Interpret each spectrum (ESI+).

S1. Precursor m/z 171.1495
83.0857 113 C6H11+ (loss of C3H8N2O)
89.0710 697 C3H9N2O+ (loss of C6H10)
171.1492 999 C9H19N2O+ precursor
-> C9H19N2O+; most likely C9H18N2O as [M+H]+. No structure assigned. Elutes at 5.8 min.

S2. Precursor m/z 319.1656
122.0601 137 C7H8NO+
124.0758 37
129.0183 70 C5H5O4+
136.0759 606 C8H10NO+
138.0914 50 C8H12NO+
150.0552 266 C8H8NO2+
152.0708 313 C8H10NO2+
154.1324 23
155.1358 22
156.1391 31
164.0708 999 C9H10NO2+
182.0814 42 C9H12NO3+
184.0970 65 C9H14NO3+
185.0813 33
196.0970 212 C10H14NO3+
203.1480 23
287.1027 24
287.1381 145
291.1957 31
319.1615 28
-> C17H23N2O4+; most likely C17H22N2O4 as [M+H]+. No structure assigned. Elutes at 5.9 min.

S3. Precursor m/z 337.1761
107.0492 137 C7H7O+
145.1011 66 C11H13+
159.0809 61 C11H11O+
161.0965 80 C11H13O+
164.0706 113 C9H10NO2+
171.1172 62 C13H15+
189.0903 58 C12H13O2+
199.1123 77 C14H15O+
213.1279 70 C15H17O+
217.1213 68
241.1221 71 C16H17O2+ (loss of CH8N2O3)
245.0915 99
259.1415 126
260.1283 281 C15H18NO3+ (loss of C2H7NO2)
273.1493 92
287.1401 257 C16H19N2O3+ (loss of CH6O2)
288.1231 999 C16H18NO4+ (loss of CH7NO)
301.1438 60
305.1095 93
305.1484 197
319.1570 150
320.1494 557 C17H22NO5+ (loss of NH3)
-> Ion formula probably C17H25N2O5+. Elutes at 5.9 min.

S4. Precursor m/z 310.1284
105.0336 86 C7H5O+
115.0589 35
169.0497 61 C8H9O4+
171.0807 70 C12H11O+
176.0708 247 C10H10NO2+
190.0863 73 C11H12NO2+
197.0600 46 C13H9O2+
204.0658 515 C11H10NO3+
208.0971 79 C11H14NO3+
215.0705 99 C13H11O3+ (loss of C2H9NO3)
218.0815 235 C12H12NO3+ (loss of C3H8O3)
236.0920 999 C12H14NO4+ (loss of C3H6O2)
243.0654 320 C14H11O4+ (loss of CH9NO2)
246.0762 194 C13H12NO4+ (loss of C2H8O2)
250.1076 76 C13H16NO4+ (loss of C2H4O2)
261.0756 33
262.0763 31
268.1181 332 C13H18NO5+ (loss of C2H2O)
275.0916 88 C15H15O5+ (loss of H2O + NH3)
278.1023 402 C14H16NO5+ (loss of CH4O)
293.1021 57 C15H17O6+ (loss of NH3)
310.1271 40 C15H20NO6+ precursor
-> The ion is C15H20NO6+. Elutes at 5.9 min.

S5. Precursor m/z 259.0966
107.0492 90 C7H7O+
128.0621 80
129.0699 32
139.0949 31
142.0324 53
143.0856 139 C11H11+
145.0649 62 C10H9O+
147.0442 55 C9H7O2+
152.0621 21
153.0700 116 C12H9+
157.0650 223 C11H9O+
169.0650 30
171.0806 999 C12H11O+ (loss of C3H4O3)
181.0647 354 C13H9O+ (loss of C2H6O3)
185.0598 84 C12H9O2+ (loss of C3H6O2)
199.0755 936 C13H11O2+ (loss of C2H4O2)
209.0598 30
227.0707 137 C14H11O3+ (loss of CH4O)
231.1018 25
259.0963 587 C15H15O4+ precursor
-> The ion is C15H15O4+. Elutes at 6.0 min.

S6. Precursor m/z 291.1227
91.0543 361 C7H7+
95.0492 48 C6H7O+
107.0492 999 C7H7O+
119.0493 978 C8H7O+
121.0649 40
128.0621 24
143.0857 51 C11H11+
145.0649 36
147.0442 24
151.0755 742 C9H11O2+
153.0548 198 C8H9O3+
153.0696 37
157.0650 79 C11H9O+
171.0806 476 C12H11O+
181.0648 149 C13H9O+
185.0600 43 C12H9O2+
199.0755 559 C13H11O2+ (loss of C3H8O3)
201.0911 25
227.0706 64 C14H11O3+ (loss of C2H8O2)
231.1016 26
259.0966 521 C15H15O4+ (loss of CH4O)
259.1429 38
-> C16H19O5+; most likely C16H18O5 as [M+H]+. No structure assigned. Elutes at 6.0 min.

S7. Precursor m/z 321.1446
124.0758 23
158.0966 27
201.1025 73 C12H13N2O+
229.0974 999 C13H13N2O2+ (loss of C3H8O3)
240.1102 45
243.1129 22
247.1078 723 C13H15N2O3+ (loss of C3H6O2)
271.1078 214 C15H15N2O3+ (loss of CH6O2)
289.1182 664 C15H17N2O4+ (loss of CH4O)
304.1255 24
321.1436 70 C16H21N2O5+ precursor
-> C16H21N2O5+; most likely C16H20N2O5 as [M+H]+. No structure assigned. Elutes at 6.0 min.

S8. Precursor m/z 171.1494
83.0857 116 C6H11+ (loss of C3H8N2O)
89.0710 680 C3H9N2O+ (loss of C6H10)
97.0649 20
111.0805 17
171.1493 999 C9H19N2O+ precursor
-> C9H19N2O+; most likely C9H18N2O as [M+H]+. No structure assigned. Elutes at 6.0 min.
Ranked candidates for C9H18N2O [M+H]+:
  14% 3-Cyclohexyl-1,1-dimethylurea, CN(C)C(=O)NC1CCCCC1
  5% 1-Cyclohexyl-3-ethylurea, CCNC(=O)NC1CCCCC1
  81% not listed

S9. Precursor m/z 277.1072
81.0337 753 C5H5O+
107.0492 999 C7H7O+
115.0391 117 C5H7O3+
119.0492 88 C8H7O+
137.0598 76 C8H9O2+
141.0547 280 C7H9O3+
143.0858 69 C11H11+
145.0649 103 C10H9O+
147.0442 134 C9H7O2+
153.0549 66 C8H9O3+
157.0650 264 C11H9O+
171.0808 751 C12H11O+
181.0648 223 C13H9O+ (loss of C2H8O4)
185.0599 74 C12H9O2+ (loss of C3H8O3)
199.0758 731 C13H11O2+ (loss of C2H6O3)
215.0703 59 C13H11O3+ (loss of C2H6O2)
217.0762 336
227.0707 188 C14H11O3+ (loss of CH6O2)
231.1016 65 C14H15O3+ (loss of CH2O2)
245.0707 121
259.0966 780 C15H15O4+ (loss of H2O)
277.1048 171 C15H17O5+ precursor
-> The ion is C15H17O5+. Elutes at 6.1 min.

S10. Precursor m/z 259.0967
107.0492 137 C7H7O+
121.0649 69 C8H9O+
121.1013 67
128.0621 75
129.0183 110 C5H5O4+
143.0858 153 C11H11+
145.0649 71 C10H9O+
147.1169 63
149.0599 78 C9H9O2+
153.0700 114 C12H9+
157.0650 187 C11H9O+
163.1121 101
167.0705 68 C9H11O3+ (loss of C6H4O)
171.0806 999 C12H11O+ (loss of C3H4O3)
181.0649 357 C13H9O+ (loss of C2H6O3)
185.0606 97 C12H9O2+ (loss of C3H6O2)
188.0294 74
199.0755 952 C13H11O2+ (loss of C2H4O2)
199.1116 65
227.0715 134 C14H11O3+ (loss of CH4O)
241.2275 81
259.0967 480 C15H15O4+ precursor
-> The ion is C15H15O4+. Elutes at 6.1 min.

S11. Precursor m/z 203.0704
91.0542 84 C7H7+
115.0542 97 C9H7+ (loss of C3H4O3)
117.0698 25
129.0182 23
129.0699 29
131.0855 619 C10H11+ (loss of C2O3)
141.0699 252 C11H9+ (loss of CH2O3)
143.0491 64 C10H7O+ (loss of C2H4O2)
144.0570 431 C10H8O+•
159.0805 374 C11H11O+ (loss of CO2)
161.0597 43 C10H9O2+ (loss of C2H2O)
169.0761 65
171.0440 999 C11H7O2+ (loss of CH4O)
189.0546 51 C11H9O3+ (loss of CH2)
203.0702 298 C12H11O3+ precursor
-> The ion is C12H11O3+. Elutes at 6.1 min.

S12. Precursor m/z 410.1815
161.0961 21
189.0911 361 C12H13O2+
203.1067 83 C13H15O2+
231.1018 641 C14H15O3+
304.1176 32
318.1338 89 C17H20NO5+ (loss of C3H8O3)
346.1289 999 C18H20NO6+ (loss of C2H8O2)
360.1448 25
378.1551 285 C19H24NO7+ (loss of CH4O)
-> The ion is C20H28NO8+. Elutes at 6.1 min.

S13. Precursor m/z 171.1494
83.0857 123 C6H11+ (loss of C3H8N2O)
89.0711 717 C3H9N2O+ (loss of C6H10)
171.1493 999 C9H19N2O+ precursor
-> C9H19N2O+; most likely C9H18N2O as [M+H]+. No structure assigned. Elutes at 6.1 min.
Ranked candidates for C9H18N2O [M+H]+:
  14% 3-Cyclohexyl-1,1-dimethylurea, CN(C)C(=O)NC1CCCCC1
  5% 1-Cyclohexyl-3-ethylurea, CCNC(=O)NC1CCCCC1
  81% not listed

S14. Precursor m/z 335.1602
95.0493 41 C6H7O+
107.0493 58 C7H7O+
139.1118 78 C9H15O+
162.0551 190 C9H8NO2+
187.1125 37
190.0502 40 C10H8NO3+
210.1493 67 C12H20NO2+
215.1068 55 C14H15O2+
229.1206 39
230.1179 121 C14H16NO2+
243.1386 44 C16H19O2+ (loss of CH4N2O3)
257.1160 45
257.1520 40
258.1126 999 C15H16NO3+ (loss of C2H7NO2)
275.1335 57
285.1216 68
286.1075 297 C16H16NO4+ (loss of CH7NO)
290.1436 46
303.1316 96
317.1408 56
317.1756 46
318.1339 512 C17H20NO5+ (loss of NH3)
-> The ion is C17H23N2O5+. Elutes at 6.2 min.

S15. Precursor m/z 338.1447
91.0391 21
111.0078 61 C5H3O3+
129.0183 999 C5H5O4+
147.0289 29
157.0134 21
185.0810 756 C9H13O4+
201.0395 35
203.0915 132 C9H15O5+
275.1122 26
-> C13H24NO9+; most likely C13H20O9 as [M+NH4]+. No structure assigned. Class: Carboxylic acids and derivatives. Elutes at 6.2 min.
Ranked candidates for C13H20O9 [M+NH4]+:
  10% CCCCOC(=O)CC(O)(CC(=O)OC(C)C(=O)O)C(=O)O (in silico)
  4% CCOC(=O)CC(O)(CC(=O)OCC(=O)OC)C(=O)OCC
  86% not listed

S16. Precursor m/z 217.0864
123.0440 21
128.0619 18
129.0698 27
157.0648 694 C11H9O+ (loss of C2H4O2)
167.0492 27
171.0804 18
184.0518 17
185.0597 658 C12H9O2+ (loss of CH4O)
189.0908 37 C12H13O2+ (loss of CO)
199.0753 51 C13H11O2+ (loss of H2O)
202.0624 50
217.0860 999 C13H13O3+ precursor
-> The ion is C13H13O3+. Elutes at 6.2 min.

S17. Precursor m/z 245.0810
107.0492 330 C7H7O+
107.0856 66
128.0621 92
129.0184 51 C5H5O4+
129.0700 48 C10H9+
135.0806 61
143.0858 133 C11H11+
145.0650 155 C10H9O+
147.0443 75 C9H7O2+ (loss of C5H6O2)
153.0701 133 C12H9+ (loss of C2H4O4)
157.0651 359 C11H9O+ (loss of C3H4O3)
167.1069 54
171.0807 999 C12H11O+ (loss of C2H2O3)
175.0755 99 C11H11O2+ (loss of C3H2O2)
181.0647 250 C13H9O+ (loss of CH2O2 + H2O)
185.0588 128
199.0755 593 C13H11O2+ (loss of CH2O2)
209.0600 59 C14H9O2+ (loss of 2 H2O)
217.0860 107 C13H13O3+ (loss of CO)
227.0277 288
227.0700 85 C14H11O3+ (loss of H2O)
245.0805 549 C14H13O4+ precursor
-> The ion is C14H13O4+. Elutes at 6.2 min.

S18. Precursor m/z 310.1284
101.0599 58 C5H9O2+
107.0494 36
115.0757 22
134.0603 33
148.0759 31
162.0548 39
176.0708 243 C10H10NO2+
190.0863 100 C11H12NO2+
204.0658 645 C11H10NO3+
208.0970 82 C11H14NO3+
218.0816 377 C12H12NO3+ (loss of C3H8O3)
236.0921 999 C12H14NO4+ (loss of C3H6O2)
246.0759 308 C13H12NO4+ (loss of C2H8O2)
250.1078 94 C13H16NO4+ (loss of C2H4O2)
260.1273 23
268.1182 356 C13H18NO5+ (loss of C2H2O)
275.1283 26
278.1024 696 C14H16NO5+ (loss of CH4O)
278.1368 36
292.1573 21
293.1382 32
310.1295 54 C15H20NO6+ precursor
-> The ion is C15H20NO6+. Elutes at 6.3 min.

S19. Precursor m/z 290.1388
133.0284 105 C8H5O2+
135.0441 93 C8H7O2+
141.0698 26
156.0656 43 C7H10NO3+
181.1010 24
183.1169 108 C14H15+
193.1013 20
194.0726 34
209.0963 999 C15H13O+ (loss of CH7NO3)
211.1118 253 C15H15O+ (loss of CH5NO3)
227.1068 318 C15H15O2+ (loss of CH5NO2)
237.0911 25
255.1015 456 C16H15O3+ (loss of H2O + NH3)
273.1120 907 C16H17O4+ (loss of NH3)
290.1383 54 C16H20NO4+ precursor
-> C16H20NO4+; most likely C16H16O4 as [M+NH4]+. No structure assigned. Elutes at 6.3 min.

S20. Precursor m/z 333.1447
84.0810 70 C5H10N+
85.0842 35
107.0493 30
129.1024 73 C6H13N2O+
130.1057 31
160.1121 44 C11H14N+
174.0914 39
188.1070 111 C12H14NO+
202.1230 28
216.1023 951 C13H14NO2+
228.1025 68 C14H14NO2+
230.1180 156 C14H16NO2+
241.0976 179 C14H13N2O2+ (loss of C3H8O3)
242.0818 35
255.1140 94 C15H15N2O2+ (loss of C2H6O3)
258.1128 799 C15H16NO3+ (loss of C2H5NO2)
273.1238 188 C15H17N2O3+ (loss of C2H4O2)
283.1082 47 C16H15N2O3+ (loss of CH6O2)
290.1389 126 C16H20NO4+ (loss of HNCO)
301.1182 999 C16H17N2O4+ (loss of CH4O)
315.1331 118
333.1430 270 C17H21N2O5+ precursor
-> C17H21N2O5+; most likely C17H20N2O5 as [M+H]+. No structure assigned. Elutes at 6.3 min.

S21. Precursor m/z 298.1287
107.0492 91 C7H7O+
131.0493 53 C9H7O+
133.0649 79 C9H9O+
137.0599 136 C8H9O2+
145.0650 150 C10H9O+
160.0520 37
161.0599 105 C10H9O2+
171.0442 28
173.0601 38
175.0756 999 C11H11O2+
189.0548 158 C11H9O3+
203.0704 146 C12H11O3+ (loss of C2H9NO3)
234.1124 23
235.0968 237 C13H15O4+ (loss of CH5NO2)
239.0917 38
249.0760 175 C13H13O5+ (loss of CH7NO)
253.1073 53 C13H17O5+ (loss of CH3NO)
266.1387 31
-> The ion is C14H20NO6+. Elutes at 6.4 min.

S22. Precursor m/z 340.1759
107.0492 30
151.0755 31
161.0962 79 C11H13O+
173.0962 36
177.0910 37
187.1119 23
189.0912 481 C12H13O2+
202.0995 151 C13H14O2+•
203.1067 99 C13H15O2+
213.0910 30
221.1176 54 C13H17O3+
231.1019 999 C14H15O3+
245.1174 55 C15H17O3+ (loss of C2H9NO3)
247.1331 30
259.0965 54 C15H15O4+ (loss of C2H11NO2)
263.1278 184 C15H19O4+ (loss of C2H7NO2)
273.1122 52 C16H17O4+ (loss of CH9NO2)
276.1229 240 C15H18NO4+ (loss of C2H8O2)
291.1226 80 C16H19O5+ (loss of CH7NO)
305.1387 41 C17H21O5+ (loss of H2O + NH3)
308.1490 238 C16H22NO5+ (loss of CH4O)
340.1731 38 C17H26NO6+ precursor
-> The ion is C17H26NO6+. Elutes at 6.5 min.

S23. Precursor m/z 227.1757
79.0545 22
86.0602 73 C4H8NO+
97.1013 54 C7H13+
98.0601 38
100.1121 87 C6H14N+
107.0856 37
125.0962 891 C8H13O+
135.0442 22
135.0805 33
149.0963 23
154.1228 46 C9H16NO+ (loss of C3H7NO)
167.1067 26
168.1385 58 C10H18NO+ (loss of C2H5NO)
186.1490 189 C10H20NO2+ (loss of C2H3N)
195.1026 36
209.0979 27
209.1658 25
210.1490 999 C12H20NO2+ (loss of NH3)
-> The ion is C12H23N2O2+. Elutes at 6.5 min.

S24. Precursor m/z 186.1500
84.0445 63 C4H6NO+
86.0601 26 C4H8NO+
88.1122 222 C5H14N+ (loss of C5H6O2)
98.0601 585 C5H8NO+ (loss of C5H12O)
100.0757 16
101.0598 98 C5H9O2+ (loss of C5H11N)
116.0706 17
126.1278 144 C8H16N+ (loss of C2H4O2)
130.0863 186 C6H12NO2+ (loss of C4H8)
154.1227 29 C9H16NO+ (loss of CH4O)
186.1490 999 C10H20NO2+ precursor
-> C10H20NO2+; most likely C10H19NO2 as [M+H]+. No structure assigned. Elutes at 6.5 min.

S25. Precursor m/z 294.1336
107.0491 999 C7H7O+
171.0803 22
199.0753 94 C13H11O2+ (loss of C2H9NO3)
227.0704 39
245.0808 174 C14H13O4+ (loss of CH7NO)
277.1068 138 C15H17O5+ (loss of NH3)
-> C15H20NO5+; most likely C15H16O5 as [M+NH4]+. No structure assigned. Elutes at 6.5 min.

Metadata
Source given for the study: environmental samples
Instrument: Q Exactive
This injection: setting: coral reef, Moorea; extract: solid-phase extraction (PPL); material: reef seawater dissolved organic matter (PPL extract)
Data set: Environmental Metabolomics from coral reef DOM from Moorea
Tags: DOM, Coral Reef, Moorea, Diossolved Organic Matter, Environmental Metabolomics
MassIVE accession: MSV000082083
